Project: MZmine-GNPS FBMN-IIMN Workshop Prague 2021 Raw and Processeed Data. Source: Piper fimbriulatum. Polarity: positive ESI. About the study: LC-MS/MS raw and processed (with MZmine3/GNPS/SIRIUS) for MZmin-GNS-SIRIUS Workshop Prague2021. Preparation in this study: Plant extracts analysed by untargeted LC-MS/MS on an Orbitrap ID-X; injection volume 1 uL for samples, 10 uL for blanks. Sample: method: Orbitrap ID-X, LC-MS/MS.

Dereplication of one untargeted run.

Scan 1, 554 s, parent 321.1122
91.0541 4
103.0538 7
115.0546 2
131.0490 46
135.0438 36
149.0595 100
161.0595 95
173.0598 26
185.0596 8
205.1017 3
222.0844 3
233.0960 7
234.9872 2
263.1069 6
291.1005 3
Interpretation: Composition C20H17O4+; not identified further. (p = 0.99)

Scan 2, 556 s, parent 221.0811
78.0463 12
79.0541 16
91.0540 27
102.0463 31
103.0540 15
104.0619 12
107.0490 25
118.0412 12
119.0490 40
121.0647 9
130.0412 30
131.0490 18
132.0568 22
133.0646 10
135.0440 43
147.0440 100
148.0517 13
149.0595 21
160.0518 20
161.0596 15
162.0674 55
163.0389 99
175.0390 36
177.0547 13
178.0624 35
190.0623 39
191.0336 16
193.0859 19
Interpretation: Fragment formulas: 163.0389 C9H7O3+, 147.0440 C9H7O2+, 135.0440 C8H7O2+, 119.0490 C8H7O+. Composition C12H13O4+; not identified further. Likely class: Cinnamic acids and derivatives. Possibly formed in the source. (p = 1.00)

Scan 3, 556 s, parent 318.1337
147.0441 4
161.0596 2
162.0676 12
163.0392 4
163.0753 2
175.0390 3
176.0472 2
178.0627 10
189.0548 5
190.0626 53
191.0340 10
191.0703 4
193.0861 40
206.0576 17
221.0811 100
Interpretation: Fragment formulas: 221.0811 C12H13O4+, 193.0861 C11H13O3+, 191.0340 C10H7O4+, 189.0548 C11H9O3+. Neutral formula C17H19NO5 ([M+H]+); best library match Piperlongumine, SMILES COc1cc(C=CC(=O)N2CCC=CC2=O)cc(OC)c1OC. Compound class: Phenylpropanoids and polyketides > Cinnamic acids and derivatives.

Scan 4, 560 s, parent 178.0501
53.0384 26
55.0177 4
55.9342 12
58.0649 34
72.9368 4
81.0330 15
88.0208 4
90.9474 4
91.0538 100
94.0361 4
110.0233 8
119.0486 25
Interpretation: Fragment formulas: 91.0538 C7H7+, 53.0384 C4H5+. Ion formula probably C9H8NO3+. (p = 0.76)

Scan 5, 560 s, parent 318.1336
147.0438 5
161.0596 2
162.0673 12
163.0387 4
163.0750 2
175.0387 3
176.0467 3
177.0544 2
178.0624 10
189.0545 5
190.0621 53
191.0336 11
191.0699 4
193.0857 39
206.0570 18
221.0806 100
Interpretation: Fragment formulas: 221.0806 C12H13O4+, 193.0857 C11H13O3+. Neutral formula C17H19NO5 ([M+H]+); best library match Piperlongumine, SMILES COc1cc(C=CC(=O)N2CCC=CC2=O)cc(OC)c1OC. Belongs to Phenylpropanoids and polyketides > Cinnamic acids and derivatives.

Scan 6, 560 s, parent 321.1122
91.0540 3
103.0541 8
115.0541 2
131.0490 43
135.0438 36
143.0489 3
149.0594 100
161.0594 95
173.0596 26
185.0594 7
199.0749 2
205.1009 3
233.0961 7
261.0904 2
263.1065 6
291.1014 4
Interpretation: Peaks explained: 161.0594 C10H9O2+, 149.0594 C9H9O2+, 131.0490 C9H7O+. Composition C20H17O4+; not identified further. (p = 0.99)

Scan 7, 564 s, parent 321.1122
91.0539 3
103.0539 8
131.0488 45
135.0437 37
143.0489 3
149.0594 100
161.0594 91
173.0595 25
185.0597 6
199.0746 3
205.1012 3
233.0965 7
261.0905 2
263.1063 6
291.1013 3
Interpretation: Peaks explained: 161.0594 C10H9O2+, 149.0594 C9H9O2+, 131.0488 C9H7O+. Composition C20H17O4+; not identified further. (p = 0.99)

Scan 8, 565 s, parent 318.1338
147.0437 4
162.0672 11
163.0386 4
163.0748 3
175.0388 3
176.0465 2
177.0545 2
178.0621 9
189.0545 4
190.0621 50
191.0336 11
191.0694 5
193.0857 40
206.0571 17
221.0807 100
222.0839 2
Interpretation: Fragment formulas: 221.0807 C12H13O4+, 193.0857 C11H13O3+, 191.0694 C11H11O3+, 191.0336 C10H7O4+, 189.0545 C11H9O3+, 147.0437 C9H7O2+. C17H19NO5, seen as [M+H]+. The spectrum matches Piperlongumine, COc1cc(C=CC(=O)N2CCC=CC2=O)cc(OC)c1OC (MSI level 2). Class: Phenylpropanoids and polyketides / Cinnamic acids and derivatives.

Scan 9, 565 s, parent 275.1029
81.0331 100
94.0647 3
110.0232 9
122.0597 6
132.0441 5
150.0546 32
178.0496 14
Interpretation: Assigned ions: 178.0496 C9H8NO3+, 150.0546 C8H8NO2+, 110.0232 C5H4NO2+, 81.0331 C5H5O+. C14H15N2O4+; most likely C14H14N2O4 as [M+H]+. No structure assigned. (p = 0.90)

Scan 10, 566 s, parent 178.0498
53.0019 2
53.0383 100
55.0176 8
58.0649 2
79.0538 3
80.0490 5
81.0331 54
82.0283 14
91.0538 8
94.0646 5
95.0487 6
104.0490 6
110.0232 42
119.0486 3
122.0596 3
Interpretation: Main product ions: 110.0232 C5H4NO2+, 91.0538 C7H7+, 82.0283 C4H4NO+, 81.0331 C5H5O+, 55.0176 C3H3O+, 53.0383 C4H5+. Composition C9H8NO3+; not identified further. (p = 1.00)

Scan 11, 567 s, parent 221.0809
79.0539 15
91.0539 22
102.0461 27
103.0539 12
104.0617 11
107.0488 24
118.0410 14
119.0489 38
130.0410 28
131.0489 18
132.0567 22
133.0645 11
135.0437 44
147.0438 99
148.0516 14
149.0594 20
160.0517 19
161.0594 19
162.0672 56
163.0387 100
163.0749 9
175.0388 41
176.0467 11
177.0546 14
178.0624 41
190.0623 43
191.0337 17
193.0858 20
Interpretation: Peaks explained: 163.0387 C9H7O3+, 147.0438 C9H7O2+, 135.0437 C8H7O2+. Composition C12H13O4+; not identified further. Likely class: Cinnamic acids and derivatives. Possibly formed in the source. (p = 1.00)

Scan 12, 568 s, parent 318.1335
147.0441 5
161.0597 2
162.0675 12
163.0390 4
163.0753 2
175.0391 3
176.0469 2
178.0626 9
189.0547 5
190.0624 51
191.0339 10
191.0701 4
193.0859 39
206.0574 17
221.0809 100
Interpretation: Peaks explained: 221.0809 C12H13O4+, 193.0859 C11H13O3+, 191.0339 C10H7O4+, 189.0547 C11H9O3+. Level 2: Piperlongumine | C17H19NO5 | [M+H]+ | COc1cc(C=CC(=O)N2CCC=CC2=O)cc(OC)c1OC. Belongs to Phenylpropanoids and polyketides > Cinnamic acids and derivatives.

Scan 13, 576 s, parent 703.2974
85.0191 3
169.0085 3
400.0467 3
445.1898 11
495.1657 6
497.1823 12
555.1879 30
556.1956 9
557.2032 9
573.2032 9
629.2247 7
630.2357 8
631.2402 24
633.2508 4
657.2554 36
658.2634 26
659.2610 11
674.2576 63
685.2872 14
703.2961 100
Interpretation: Peaks explained: 685.2872 C35H38FN8O6+, 657.2554 C33H34FN8O6+, 631.2402 C31H32FN8O6+, 630.2357 C33H33FN5O7+. Formula only (level 4): C35H39FN8O7, [M+H]+.

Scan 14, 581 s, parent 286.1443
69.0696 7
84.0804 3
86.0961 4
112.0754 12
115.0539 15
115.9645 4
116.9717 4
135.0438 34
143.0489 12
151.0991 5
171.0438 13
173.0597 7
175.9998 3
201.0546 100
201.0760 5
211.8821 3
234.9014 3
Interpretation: Peaks explained: 201.0546 C12H9O3+, 171.0438 C11H7O2+, 143.0489 C10H7O+, 135.0438 C8H7O2+, 115.0539 C9H7+, 112.0754 C6H10NO+. C17H19NO3, seen as [M+H]+. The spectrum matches Piperine, O=C(C=CC=Cc1ccc2c(c1)OCO2)N1CCCCC1 (MSI level 2). (Alkaloids and derivatives)

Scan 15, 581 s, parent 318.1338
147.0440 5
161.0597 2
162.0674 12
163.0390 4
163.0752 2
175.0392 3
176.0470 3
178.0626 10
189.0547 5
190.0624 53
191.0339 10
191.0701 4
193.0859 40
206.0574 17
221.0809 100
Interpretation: Fragment formulas: 221.0809 C12H13O4+, 193.0859 C11H13O3+, 191.0339 C10H7O4+, 189.0547 C11H9O3+. C17H19NO5, seen as [M+H]+. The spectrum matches Piperlongumine, COc1cc(C=CC(=O)N2CCC=CC2=O)cc(OC)c1OC (MSI level 2). Compound class: Phenylpropanoids and polyketides / Cinnamic acids and derivatives.

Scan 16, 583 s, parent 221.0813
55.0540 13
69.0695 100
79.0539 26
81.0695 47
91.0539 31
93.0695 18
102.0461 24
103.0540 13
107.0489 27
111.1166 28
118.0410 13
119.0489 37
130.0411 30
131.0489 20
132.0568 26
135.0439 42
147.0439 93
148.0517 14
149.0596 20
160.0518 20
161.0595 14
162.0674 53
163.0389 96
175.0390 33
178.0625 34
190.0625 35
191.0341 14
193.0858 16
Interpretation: Main product ions: 163.0389 C9H7O3+, 147.0439 C9H7O2+, 69.0695 C5H9+. Composition C12H13O4+; not identified further. Likely class: Cinnamic acids and derivatives. Possibly formed in the source. (p = 1.00)

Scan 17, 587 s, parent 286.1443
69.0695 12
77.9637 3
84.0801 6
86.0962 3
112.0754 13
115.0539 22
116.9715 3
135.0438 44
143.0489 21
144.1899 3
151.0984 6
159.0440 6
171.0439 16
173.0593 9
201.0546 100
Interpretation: Neutral losses: C5H11N (piperidine) to 201.0546. [M+H]+ of Piperine (C17H19NO3); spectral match. O=C(C=CC=Cc1ccc2c(c1)OCO2)N1CCCCC1. Compound class: Alkaloids and derivatives.

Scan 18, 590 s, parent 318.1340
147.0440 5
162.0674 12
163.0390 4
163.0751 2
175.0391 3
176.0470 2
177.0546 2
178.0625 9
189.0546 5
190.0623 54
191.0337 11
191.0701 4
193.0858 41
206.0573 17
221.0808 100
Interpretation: Main product ions: 221.0808 C12H13O4+, 193.0858 C11H13O3+. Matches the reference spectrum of Piperlongumine. Formula C17H19NO5, ion [M+H]+, structure O(C)c1cc(C=CC(=O)N2CCC=CC2=O)cc(OC)c1OC. Compound class: Phenylpropanoids and polyketides / Cinnamic acids and derivatives.

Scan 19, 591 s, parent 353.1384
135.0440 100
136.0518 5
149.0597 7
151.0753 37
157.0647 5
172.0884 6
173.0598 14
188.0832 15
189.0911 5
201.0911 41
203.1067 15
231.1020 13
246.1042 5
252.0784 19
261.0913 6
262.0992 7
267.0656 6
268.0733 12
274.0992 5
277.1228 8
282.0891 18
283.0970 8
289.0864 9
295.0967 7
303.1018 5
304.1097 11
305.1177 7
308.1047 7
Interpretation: Peaks explained: 201.0911 C13H13O2+, 135.0440 C8H7O2+. Composition C21H21O5+; not identified further. (p = 1.00)

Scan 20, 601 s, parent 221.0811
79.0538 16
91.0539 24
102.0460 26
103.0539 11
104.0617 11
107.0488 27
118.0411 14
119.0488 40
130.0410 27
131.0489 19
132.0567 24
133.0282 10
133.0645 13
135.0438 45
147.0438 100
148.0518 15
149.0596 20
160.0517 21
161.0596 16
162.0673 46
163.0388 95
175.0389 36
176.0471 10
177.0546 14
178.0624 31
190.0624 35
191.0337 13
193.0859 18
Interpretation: Fragments: 163.0388 C9H7O3+, 147.0438 C9H7O2+, 135.0438 C8H7O2+, 119.0488 C8H7O+. Composition C12H13O4+; not identified further. Likely class: Cinnamic acids and derivatives. Possibly formed in the source. (p = 1.00)

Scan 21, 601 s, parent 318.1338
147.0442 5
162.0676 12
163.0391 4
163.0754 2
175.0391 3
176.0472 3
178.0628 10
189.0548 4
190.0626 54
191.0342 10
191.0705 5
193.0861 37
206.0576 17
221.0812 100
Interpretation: Assigned ions: 193.0861 C11H13O3+, 191.0342 C10H7O4+. Neutral formula C17H19NO5 ([M+H]+); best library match Piperlongumine, SMILES COc1cc(C=CC(=O)N2CCC=CC2=O)cc(OC)c1OC. Belongs to Cinnamic acids and derivatives.

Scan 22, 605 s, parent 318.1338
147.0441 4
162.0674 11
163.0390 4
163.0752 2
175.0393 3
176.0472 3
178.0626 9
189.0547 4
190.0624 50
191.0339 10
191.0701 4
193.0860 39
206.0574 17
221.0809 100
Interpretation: Assigned ions: 221.0809 C12H13O4+, 193.0860 C11H13O3+. Level 2: Piperlongumine | C17H19NO5 | [M+H]+ | COc1cc(C=CC(=O)N2CCC=CC2=O)cc(OC)c1OC. Class: Phenylpropanoids and polyketides > Cinnamic acids and derivatives.
